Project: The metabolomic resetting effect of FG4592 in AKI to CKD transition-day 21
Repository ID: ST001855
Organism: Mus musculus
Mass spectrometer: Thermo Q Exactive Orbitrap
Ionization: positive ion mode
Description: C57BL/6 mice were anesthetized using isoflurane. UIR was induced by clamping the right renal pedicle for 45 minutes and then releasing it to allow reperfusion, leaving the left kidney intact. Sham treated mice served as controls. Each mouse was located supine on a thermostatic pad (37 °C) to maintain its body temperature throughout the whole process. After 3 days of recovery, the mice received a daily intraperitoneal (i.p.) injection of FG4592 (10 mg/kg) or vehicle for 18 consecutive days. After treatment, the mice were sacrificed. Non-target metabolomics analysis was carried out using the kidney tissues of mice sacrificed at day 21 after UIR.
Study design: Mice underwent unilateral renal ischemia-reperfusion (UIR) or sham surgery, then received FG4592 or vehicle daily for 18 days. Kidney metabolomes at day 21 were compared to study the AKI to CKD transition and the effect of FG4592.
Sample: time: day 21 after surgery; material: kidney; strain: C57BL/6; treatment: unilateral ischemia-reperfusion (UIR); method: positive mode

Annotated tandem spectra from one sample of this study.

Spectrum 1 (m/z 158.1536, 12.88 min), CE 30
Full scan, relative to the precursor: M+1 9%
158.154|100 (C9H20NO+ (precursor))
102.092|26 (C5H12NO+ (loss of C4H8))
57.071|5 (C4H9+)
117.960|5
112.076|3
135.970|3
72.081|2 (C4H10N+ (loss of C5H10O))
116.071|2
70.066|2 (C4H8N+ (loss of C5H12O))
112.112|1 (C7H14N+ (loss of C2H6O))
107.070|1
118.086|1
76.934|1
116.107|1
103.095|1
Annotation?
C9H20NO+; most likely C9H19NO as [M+H]+. No structure assigned. Confidence 0.93.

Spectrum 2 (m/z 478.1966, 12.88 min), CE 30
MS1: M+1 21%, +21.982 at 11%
297.123|100 (C17H17N2O3+)
460.186|98 (C26H26N3O5+ (loss of H2O))
450.202|87 (C25H28N3O5+ (loss of CO))
86.097|20 (C5H12N+)
461.188|18
451.205|17
390.181|16 (C23H24N3O3+ (loss of C3H4O3))
271.108|16 (C15H15N2O3+)
478.198|15 (C26H28N3O6+ (precursor))
372.346|13
269.128|12 (C16H17N2O2+)
387.157|12 (C20H23N2O6+ (loss of C6H5N))
298.127|9
184.073|9
432.191|7 (C25H26N3O4+ (loss of CH2O2))
287.138|6 (C16H19N2O3+)
419.256|6
401.174|5
Which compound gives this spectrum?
Composition C26H28N3O6+; not identified further. Class: Tetrapyrroles and derivatives. Confidence 1.00.
Chance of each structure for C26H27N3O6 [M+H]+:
  C=CC1=C(C)C(=O)N=C1C=c1[nH]c(=Cc2[nH]c(C=O)c(C)c2CCC(=O)O)c(CCC(=O)O)c1C (in silico) 0.06
  C=CC1=C(C)C(C=c2[nH]c(=Cc3[nH]c(C=O)c(C)c3CCC(=O)O)c(CCC(=O)O)c2C)=NC1=O (in silico) 0.06
  something else 0.88

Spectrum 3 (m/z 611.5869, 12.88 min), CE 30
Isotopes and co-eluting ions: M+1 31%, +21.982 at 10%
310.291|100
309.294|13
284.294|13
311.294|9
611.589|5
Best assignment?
Unknown.

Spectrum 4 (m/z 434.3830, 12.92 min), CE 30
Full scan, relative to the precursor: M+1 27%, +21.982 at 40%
434.384|100 (C24H52NO5+ (precursor))
328.320|59 (C20H42NO2+)
372.347|29 (C22H46NO3+ (loss of C2H6O2))
329.324|8
373.350|4
132.102|1
146.117|1
Annotation?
Composition C24H52NO5+; not identified further. Class: Organonitrogen compounds. Confidence 0.96.

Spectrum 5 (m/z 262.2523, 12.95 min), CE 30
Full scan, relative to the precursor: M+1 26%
262.253|100 (C18H32N+ (precursor))
80.050|58 (C5H6N+)
57.071|6 (C4H9+)
71.086|5 (C5H11+)
85.102|3 (C6H13+)
Identity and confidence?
Composition C18H32N+; not identified further. Class: Pyridines and derivatives. Confidence 1.00.

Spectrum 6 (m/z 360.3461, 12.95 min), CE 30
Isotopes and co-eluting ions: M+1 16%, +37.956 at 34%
360.347|100 (C21H46NO3+ (precursor))
298.310|18 (C19H40NO+ (loss of C2H6O2))
88.076|11 (C4H10NO+)
270.279|9 (C17H36NO+ (loss of C4H10O2))
150.112|7 (C6H16NO3+)
288.289|5 (C17H38NO2+ (loss of C4H8O))
102.091|4 (C5H12NO+)
71.086|4 (C5H11+)
57.071|3 (C4H9+)
299.314|2
342.336|2 (C21H44NO2+ (loss of H2O))
85.102|2 (C6H13+)
81.070|1 (C6H9+)
95.086|1 (C7H11+)
70.066|1 (C4H8N+)
73.029|1 (C3H5O2+)
67.055|1 (C5H7+)
342.247|1
Best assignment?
Composition C21H46NO3+; not identified further. Confidence 0.90.
Chance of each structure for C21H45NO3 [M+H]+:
  CCCCCCCCCCCCCCCN(CCO)CCOCCO (in silico) 0.14
  something else 0.86

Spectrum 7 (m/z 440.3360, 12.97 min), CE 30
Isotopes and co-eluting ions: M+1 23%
85.029|100 (C4H5O2+)
440.336|36 (C25H46NO5+ (precursor))
60.081|17 (C3H10N+)
145.049|11 (C6H9O4+)
95.086|9 (C7H11+)
81.070|8 (C6H9+)
144.102|5 (C7H14NO2+)
67.055|4 (C5H7+)
62.061|4 (C2H8NO+)
69.070|4 (C5H9+)
109.101|4 (C8H13+)
121.101|4 (C9H13+)
75.045|4 (C3H7O2+)
83.086|3
135.117|3
123.117|3
219.209|3
103.039|3
What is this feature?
acylcarnitine; CAR 18:2;O; C25H45NO5; [M+H]+.

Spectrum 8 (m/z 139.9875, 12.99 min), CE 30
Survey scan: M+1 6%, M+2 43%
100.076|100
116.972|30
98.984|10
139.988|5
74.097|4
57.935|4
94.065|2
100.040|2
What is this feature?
No annotation.

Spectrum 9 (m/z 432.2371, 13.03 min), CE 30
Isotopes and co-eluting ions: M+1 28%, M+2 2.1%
105.070|100 (C8H9+)
121.065|32 (C8H9O+)
129.055|6 (C6H9O3+)
69.034|6 (C4H5O+)
147.065|6 (C6H11O4+)
106.073|5
111.044|2
119.049|2
Best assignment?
Composition C24H34NO6+; not identified further. Confidence 1.00.

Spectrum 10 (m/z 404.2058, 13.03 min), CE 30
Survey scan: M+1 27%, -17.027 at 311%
105.070|100 (C8H9+)
121.065|49 (C8H9O+)
69.034|13 (C4H5O+)
129.054|9 (C6H9O3+)
147.065|7 (C6H11O4+)
111.044|5 (C6H7O2+)
106.073|4
85.029|3
83.049|3
93.070|3
119.049|2
81.034|2
Identity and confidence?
C22H30NO6+; most likely C22H26O6 as [M+NH4]+. No structure assigned. Confidence 0.98.
Chance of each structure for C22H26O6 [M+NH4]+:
  Cc1ccc(C2OC3COC(c4ccc(C)cc4)OC3C(C(O)CO)O2)cc1 0.47
  Cc1ccc(C2OCC(C(O)C(O)C3COC(c4ccc(C)cc4)O3)O2)cc1 0.09
  Cc1ccccc1C1OC2COC(c3ccccc3C)OC2C(C(O)CO)O1 0.04
  Cc1ccc(C2OCC(C3OC(c4ccc(C)cc4)OC3C(O)CO)O2)cc1 0.03
  something else 0.37

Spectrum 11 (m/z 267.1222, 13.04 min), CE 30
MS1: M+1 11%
121.065|100 (C8H9O+)
69.034|49 (C4H5O+)
136.062|39
93.070|24 (C7H9+)
85.029|20 (C4H5O2+)
83.050|15 (C5H7O+)
57.034|15 (C3H5O+)
61.029|13 (C2H5O2+)
91.039|13 (C3H7O3+)
129.054|12 (C6H9O3+)
111.044|12 (C6H7O2+)
105.070|8 (C8H9+)
81.034|8 (C5H5O+)
225.196|7
147.065|7 (C6H11O4+)
95.085|6 (C7H11+)
99.044|4 (C5H7O2+)
71.086|4
Best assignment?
Composition C14H19O5+; not identified further. Confidence 1.00.
Chance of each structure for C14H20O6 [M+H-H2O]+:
  Cc1ccc(C2OC(CO)C(O)C(C(O)CO)O2)cc1 0.06
  Cc1ccc(C2OCC(O)C(C(O)C(O)CO)O2)cc1 0.06
  something else 0.88

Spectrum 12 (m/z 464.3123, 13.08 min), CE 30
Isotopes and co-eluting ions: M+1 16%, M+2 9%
292.299|100 (C20H38N+)
85.029|65 (C4H5O2+)
310.310|43 (C20H40NO+)
60.081|17 (C3H10N+)
95.086|12 (C7H11+)
81.070|12 (C6H9+)
390.278|11 (C20H41NO4P+ (loss of C3H6O2))
293.303|11
184.073|11 (C5H15NO4P+)
93.070|9 (C7H9+)
67.055|8 (C5H7+)
109.101|8 (C8H13+)
69.071|7 (C5H9+)
446.306|7
311.312|6
83.086|5 (C6H11+)
144.102|5 (C7H14NO2+)
155.010|5 (C3H8O5P+)
What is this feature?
Lipid LPE O-18:2 (C23H46NO6P, [M+H]+); chains and positions are not fixed. Confidence 0.92.

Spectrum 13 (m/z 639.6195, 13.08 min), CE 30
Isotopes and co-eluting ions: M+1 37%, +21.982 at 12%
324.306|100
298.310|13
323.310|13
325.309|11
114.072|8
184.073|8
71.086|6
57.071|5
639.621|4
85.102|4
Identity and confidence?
Unassigned.

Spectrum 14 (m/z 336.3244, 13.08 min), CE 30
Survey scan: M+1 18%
81.070|100 (C6H9+)
95.086|98 (C7H11+)
123.117|77 (C9H15+)
102.092|69 (C5H12NO+)
69.070|59 (C5H9+)
109.101|56 (C8H13+)
83.086|51 (C6H11+)
97.102|50 (C7H13+)
67.055|50 (C5H7+)
319.299|39 (C22H39O+ (loss of NH3))
202.107|33
135.117|31 (C10H15+)
121.101|29 (C9H13+)
93.070|25 (C7H9+)
57.071|24 (C4H9+)
283.262|23
111.117|22 (C8H15+)
55.055|21 (C4H7+)
Best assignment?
Composition C22H42NO+; not identified further. Confidence 0.95.

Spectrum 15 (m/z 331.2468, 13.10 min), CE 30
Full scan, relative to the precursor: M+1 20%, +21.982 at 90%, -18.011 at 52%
295.226|100 (C18H31O3+ (loss of 2 H2O))
113.096|90 (C7H13O+)
277.216|90 (C18H29O2+ (loss of 3 H2O))
121.101|81 (C9H13+)
85.102|79 (C6H13+)
95.086|79 (C7H11+)
139.112|77 (C9H15O+)
71.086|57 (C5H11+)
57.071|48 (C4H9+)
81.070|48 (C6H9+)
203.128|42 (C10H19O4+)
147.117|34 (C11H15+)
122.081|32
165.127|29 (C11H17O+)
69.070|29 (C5H9+)
99.081|28 (C6H11O+)
83.086|27 (C6H11+)
109.101|26 (C8H13+)
Best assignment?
C18H35O5+; most likely C18H34O5 as [M+H]+. No structure assigned. Confidence 0.96.

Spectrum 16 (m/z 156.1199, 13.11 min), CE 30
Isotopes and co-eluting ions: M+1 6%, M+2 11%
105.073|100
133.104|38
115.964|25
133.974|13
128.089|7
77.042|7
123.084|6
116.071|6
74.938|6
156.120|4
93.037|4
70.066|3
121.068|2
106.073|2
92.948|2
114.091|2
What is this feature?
Unknown.

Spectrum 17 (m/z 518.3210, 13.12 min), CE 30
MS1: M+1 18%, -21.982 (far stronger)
104.107|100 (C5H14NO+)
459.248|76 (C21H41NaO7P+ (loss of C3H9N))
146.982|27 (C2H5NaO4P+)
86.097|18 (C5H12N+)
313.273|14 (C19H37O3+)
460.251|9
361.192|9
417.255|4
184.073|4
51.028|3
415.219|2
Best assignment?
Lipid LPC 16:0 (C24H50NO7P, [M+Na]+), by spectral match.

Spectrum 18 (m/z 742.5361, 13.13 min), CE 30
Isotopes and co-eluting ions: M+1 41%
184.073|100 (C5H15NO4P+)
601.518|77 (C39H69O4+)
81.070|74 (C6H9+)
95.086|69 (C7H11+)
109.101|39 (C8H13+)
83.086|39 (C6H11+)
67.055|37 (C5H7+)
69.070|30 (C5H9+)
121.101|30 (C9H13+)
97.101|28 (C7H13+)
135.117|28 (C10H15+)
123.117|25 (C9H15+)
93.070|21 (C7H9+)
602.524|19
107.086|16 (C8H11+)
265.252|15 (C18H33O+)
111.117|13 (C8H15+)
149.132|12 (C11H17+)
Identity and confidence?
Composition C41H77NO8P+; not identified further. Class: Glycerophospholipids. Confidence 1.00.

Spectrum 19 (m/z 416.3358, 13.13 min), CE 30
85.029|100 (C4H5O2+)
416.337|41 (C23H46NO5+ (precursor))
270.279|29 (C17H36NO+)
399.321|22
145.049|18 (C6H9O4+)
60.081|18 (C3H10N+)
60.045|13 (C2H6NO+)
298.311|8 (C19H40NO+)
288.289|6 (C17H38NO2+)
252.268|5 (C17H34N+)
95.086|5 (C7H11+)
103.039|5 (C4H7O3+)
83.086|4 (C6H11+)
109.101|4
144.102|4
81.070|3
130.049|3
97.101|3
Annotation?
CAR 16:0;O, C23H45NO5, [M+H]+; acylcarnitine by its class-specific fragments.

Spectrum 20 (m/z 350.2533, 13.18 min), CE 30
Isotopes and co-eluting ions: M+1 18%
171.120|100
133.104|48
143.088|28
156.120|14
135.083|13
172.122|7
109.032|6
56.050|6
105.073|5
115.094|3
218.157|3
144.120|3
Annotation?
Unassigned.

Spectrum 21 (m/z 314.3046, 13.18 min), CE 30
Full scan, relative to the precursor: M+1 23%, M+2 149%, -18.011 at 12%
296.294|100 (C19H38NO+ (loss of H2O))
314.305|38 (C19H40NO2+ (precursor))
272.294|31 (C17H38NO+ (loss of C2H2O))
86.060|19 (C4H8NO+)
297.298|12
273.298|11
57.071|8 (C4H9+)
100.076|7 (C5H10NO+)
71.086|7 (C5H11+)
85.102|7 (C6H13+)
104.071|6 (C4H10NO2+)
95.086|3
296.321|2
What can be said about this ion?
C19H40NO2+; most likely C19H39NO2 as [M+H]+. No structure assigned. Confidence 0.85.

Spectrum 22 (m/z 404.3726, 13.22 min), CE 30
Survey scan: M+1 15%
404.373|100 (C23H50NO4+ (precursor))
312.325|32 (C20H42NO+ (loss of C3H8O3))
342.336|21 (C21H44NO2+ (loss of C2H6O2))
313.329|4
184.073|3
343.340|3
298.310|3 (C19H40NO+)
231.942|2
81.070|1 (C6H9+)
133.974|1
155.996|1
386.363|1
364.298|1
70.066|1
95.086|1
57.071|1
88.076|1
71.086|1
Identity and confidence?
Composition C23H50NO4+; not identified further. Confidence 0.94.

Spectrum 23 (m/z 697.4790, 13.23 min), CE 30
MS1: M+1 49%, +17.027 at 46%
95.086|100 (C7H11+)
81.070|88 (C6H9+)
67.055|54 (C5H7+)
109.101|51 (C8H13+)
599.504|51 (C39H67O4+ (loss of H3PO4))
184.073|35 (C9H12O4+•)
123.117|33 (C9H15+)
263.236|28
69.070|27 (C5H9+)
93.070|26 (C7H9+)
337.273|26 (C21H37O3+)
83.086|26 (C6H11+)
121.101|23 (C9H13+)
149.132|21 (C11H17+)
135.117|20 (C10H15+)
107.086|20 (C8H11+)
119.086|18 (C9H11+)
137.132|18 (C10H17+)
What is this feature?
Formula C39H69O8P ([M+H]+), rings plus double bonds: 6. No structure assigned.

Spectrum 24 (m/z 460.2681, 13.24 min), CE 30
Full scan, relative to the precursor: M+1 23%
119.086|100 (C9H11+)
135.080|32 (C9H11O+)
129.055|4 (C6H9O3+)
120.089|4
69.034|4 (C4H5O+)
147.065|3
107.086|3
111.044|3
Best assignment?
Precursor ion composition C26H38NO6+; no structure assigned.

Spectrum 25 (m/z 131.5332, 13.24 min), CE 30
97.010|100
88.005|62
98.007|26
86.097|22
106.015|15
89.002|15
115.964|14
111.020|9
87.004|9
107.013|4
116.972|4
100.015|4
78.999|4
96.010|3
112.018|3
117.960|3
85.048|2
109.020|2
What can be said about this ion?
Unknown.

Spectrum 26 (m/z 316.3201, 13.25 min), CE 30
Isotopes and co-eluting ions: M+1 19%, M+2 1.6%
316.320|100 (C19H42NO2+ (precursor))
106.086|5
298.309|3
88.076|2
297.299|2
57.071|1 (C4H9+)
102.092|1
71.086|1 (C5H11+)
70.066|1
Identity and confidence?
Composition C19H42NO2+; not identified further. Confidence 1.00.

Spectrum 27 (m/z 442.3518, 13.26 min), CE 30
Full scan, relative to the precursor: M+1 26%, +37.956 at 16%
85.029|100 (C4H5O2+)
60.081|17 (C3H10N+)
145.049|12 (C6H9O4+)
380.351|5 (C24H46NO2+ (loss of CH2O3))
144.102|5 (C7H14NO2+)
95.086|4 (C7H11+)
103.039|4 (C4H7O3+)
69.071|4
97.101|3
83.086|3
184.073|3
109.101|3
81.070|3
57.071|3
Annotation?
CAR 18:1;O, C25H47NO5, [M+H]+; acylcarnitine by its class-specific fragments.

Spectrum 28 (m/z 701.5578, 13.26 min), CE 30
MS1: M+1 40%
184.073|100 (C5H15NO4P+)
86.097|5 (C5H12N+)
185.077|3
Identity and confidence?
sphingomyelin; SM 34:2;O2; C39H77N2O6P; [M+H]+.

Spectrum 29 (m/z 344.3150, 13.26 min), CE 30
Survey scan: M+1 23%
344.317|100 (C20H42NO3+ (precursor))
88.076|17 (C4H10NO+)
134.081|15 (C5H12NO3+)
298.308|14
73.029|13 (C3H5O2+)
106.086|12 (C4H12NO2+)
272.295|10 (C17H38NO+ (loss of C3H4O2))
211.045|10
57.071|9 (C4H9+)
71.086|9 (C5H11+)
284.293|8
282.278|7
85.102|6 (C6H13+)
213.061|5
95.086|4 (C7H11+)
326.306|4 (C20H40NO2+ (loss of H2O))
298.277|3
229.056|2
Best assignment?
Composition C20H42NO3+; not identified further. Confidence 0.96.
